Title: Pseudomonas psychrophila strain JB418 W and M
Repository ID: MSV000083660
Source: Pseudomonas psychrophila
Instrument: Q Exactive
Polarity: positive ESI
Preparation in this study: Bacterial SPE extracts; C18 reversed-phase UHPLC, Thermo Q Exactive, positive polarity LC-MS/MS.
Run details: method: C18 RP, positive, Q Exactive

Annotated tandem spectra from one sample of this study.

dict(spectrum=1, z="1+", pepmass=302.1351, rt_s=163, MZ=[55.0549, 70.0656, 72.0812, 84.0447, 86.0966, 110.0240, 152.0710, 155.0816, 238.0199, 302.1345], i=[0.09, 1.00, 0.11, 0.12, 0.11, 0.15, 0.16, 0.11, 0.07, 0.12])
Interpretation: Ion C12H20N3O6+, likely [M+H]+ of C12H19N3O6; structure open. Confidence 0.98.
Ranked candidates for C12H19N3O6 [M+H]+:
Glypromate, NCC(=O)N1CCCC1C(=O)NC(CCC(=O)O)C(=O)O: 26%
Pro-Glu-Gly, O=C(O)CCC(NC(=O)C1CCCN1)C(=O)NCC(=O)O: 4%
Glu-Pro-Gly, NC(CCC(=O)O)C(=O)N1CCCC1C(=O)NCC(=O)O: 4%
Gly-Glu-Pro, NCC(=O)NC(CCC(=O)O)C(=O)N1CCCC1C(=O)O: 3%
something else: 63%
Peaks:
55.0549: C4H7+
70.0656: C4H8N+
72.0812: C4H10N+
84.0447: C4H6NO+
86.0966: C5H12N+
110.0240: C5H4NO2+ loss of C7H16N2O4
152.0710: C8H10NO2+ loss of C4H10N2O4
155.0816: C7H11N2O2+ loss of C5H9NO4
302.1345: precursor

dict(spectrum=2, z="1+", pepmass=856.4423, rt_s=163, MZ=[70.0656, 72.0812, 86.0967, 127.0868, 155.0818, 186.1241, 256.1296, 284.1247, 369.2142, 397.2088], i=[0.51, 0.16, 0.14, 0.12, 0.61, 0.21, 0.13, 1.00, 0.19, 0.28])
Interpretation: Ion C37H62N9O14+, likely [M+H]+ of C37H61N9O14; structure open. Confidence 0.98.
Peaks:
70.0656: C4H8N+
72.0812: C4H10N+
86.0967: C5H12N+
127.0868: C6H11N2O+
155.0818: C7H11N2O2+
186.1241: C8H16N3O2+
256.1296: C11H18N3O4+

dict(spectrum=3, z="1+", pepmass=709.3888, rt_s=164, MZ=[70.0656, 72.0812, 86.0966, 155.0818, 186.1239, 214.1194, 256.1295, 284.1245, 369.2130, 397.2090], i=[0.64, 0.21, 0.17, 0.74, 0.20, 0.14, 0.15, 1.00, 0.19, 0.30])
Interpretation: Ion C32H53N8O10+, likely [M+H]+ of C32H52N8O10; structure open. Confidence 0.99.
Peaks:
70.0656: C4H8N+
72.0812: C4H10N+
86.0966: C5H12N+
155.0818: C7H11N2O2+
186.1239: C8H16N3O2+
214.1194: C9H16N3O3+
256.1295: C11H18N3O4+
284.1245: C12H18N3O5+
